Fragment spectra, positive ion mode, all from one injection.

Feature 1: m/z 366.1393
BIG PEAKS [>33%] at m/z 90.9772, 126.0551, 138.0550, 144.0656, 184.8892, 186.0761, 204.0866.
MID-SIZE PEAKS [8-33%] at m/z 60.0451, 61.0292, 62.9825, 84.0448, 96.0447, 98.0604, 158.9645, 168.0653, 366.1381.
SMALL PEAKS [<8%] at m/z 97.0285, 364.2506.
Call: Ion formula C14H24NO10+; adduct and structure open. Class: Organooxygen compounds. RT = 5.6 min.
Assigned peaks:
60.0451: C2H6NO+
61.0292: C2H5O2+
84.0448: C4H6NO+
96.0447: C5H6NO+
97.0285: C5H5O2+
98.0604: C5H8NO+
126.0551: C6H8NO2+
138.0550: C7H8NO2+
144.0656: C6H10NO3+
168.0653: C8H10NO3+
186.0761: C8H12NO4+
204.0866: C8H14NO5+
366.1381: C14H24NO10+ precursor

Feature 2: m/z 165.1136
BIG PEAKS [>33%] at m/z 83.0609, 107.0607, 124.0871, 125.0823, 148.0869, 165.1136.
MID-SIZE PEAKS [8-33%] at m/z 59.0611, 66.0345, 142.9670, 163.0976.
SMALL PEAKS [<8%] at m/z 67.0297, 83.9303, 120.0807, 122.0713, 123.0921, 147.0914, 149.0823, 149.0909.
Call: Ion formula C8H13N4+; adduct and structure open. RT = 5.6 min.
Assigned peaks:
59.0611: C2H7N2+
66.0345: C4H4N+ (loss of C4H9N3)
67.0297: C3H3N2+ (loss of C5H10N2)
83.0609: C4H7N2+ (loss of C4H6N2)
107.0607: C6H7N2+ (loss of C2H6N2)
122.0713: C6H8N3+ (loss of C2H5N)
123.0921: C7H11N2+ (loss of CH2N2)
124.0871: C6H10N3+ (loss of C2H3N)
125.0823: C5H9N4+ (loss of C3H4)
148.0869: C8H10N3+ (loss of NH3)
149.0823: C7H9N4+ (loss of CH4)
165.1136: C8H13N4+ precursor

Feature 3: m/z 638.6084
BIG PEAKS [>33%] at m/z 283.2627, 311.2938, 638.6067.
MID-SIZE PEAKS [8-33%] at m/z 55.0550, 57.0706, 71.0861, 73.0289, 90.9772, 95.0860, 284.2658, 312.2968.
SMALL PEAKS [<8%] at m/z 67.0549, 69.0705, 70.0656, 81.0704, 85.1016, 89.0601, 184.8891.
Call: Ion formula C40H80NO4+; adduct and structure open. RT = 5.6 min.
Assigned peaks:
55.0550: C4H7+
57.0706: C4H9+
67.0549: C5H7+
69.0705: C5H9+
71.0861: C5H11+
73.0289: C3H5O2+
81.0704: C6H9+
85.1016: C6H13+
95.0860: C7H11+
283.2627: C18H35O2+
311.2938: C20H39O2+
638.6067: C40H80NO4+ precursor

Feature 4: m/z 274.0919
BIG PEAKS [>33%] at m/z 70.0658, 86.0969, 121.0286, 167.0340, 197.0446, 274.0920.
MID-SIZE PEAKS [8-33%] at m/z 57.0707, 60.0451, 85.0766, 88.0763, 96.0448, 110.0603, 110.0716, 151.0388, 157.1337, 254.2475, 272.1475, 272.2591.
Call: Ion formula C11H16NO7+; adduct and structure open. RT = 5.6 min.
Ranked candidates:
5-N-Acetyl-2-deoxy-2,3-didehydro-neuraminic acid, CC(=O)NC1C(O)C=C(C(=O)O)OC1C(O)C(O)CO as [M+H-H2O]+: 30%
CC1=NC2C(C=C(C(=O)O)OC2C(O)C(O)CO)O1 as [M+H]+: 8%
CC(=O)NC1C2CC(O)(OC1C(O)C(O)CO)C(=O)O2 as [M+H-H2O]+: 4%
CC(=O)NC1C(O)C=C(C(=O)O)OC1C(O)C=CO as [M+H]+ (in silico): 4%
other: 54%
Assigned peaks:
57.0707: C4H9+
60.0451: C2H6NO+
70.0658: C4H8N+
86.0969: C5H12N+
88.0763: C4H10NO+
96.0448: C5H6NO+
110.0603: C6H8NO+
121.0286: C7H5O2+
151.0388: C8H7O3+
167.0340: C8H7O4+
197.0446: C9H9O5+ (loss of C2H7NO2)
274.0920: C11H16NO7+ precursor

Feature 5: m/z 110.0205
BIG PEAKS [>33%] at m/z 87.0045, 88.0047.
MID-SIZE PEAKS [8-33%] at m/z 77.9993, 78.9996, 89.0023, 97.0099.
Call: Unassigned. RT = 5.7 min

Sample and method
Organism or sample type: Mus musculus
Acquired on: Q Exactive
Study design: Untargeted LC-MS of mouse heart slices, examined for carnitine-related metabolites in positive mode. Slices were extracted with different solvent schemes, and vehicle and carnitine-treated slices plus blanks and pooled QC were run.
Run type: standard
Method: C8 column, positive mode, Q Exactive
Data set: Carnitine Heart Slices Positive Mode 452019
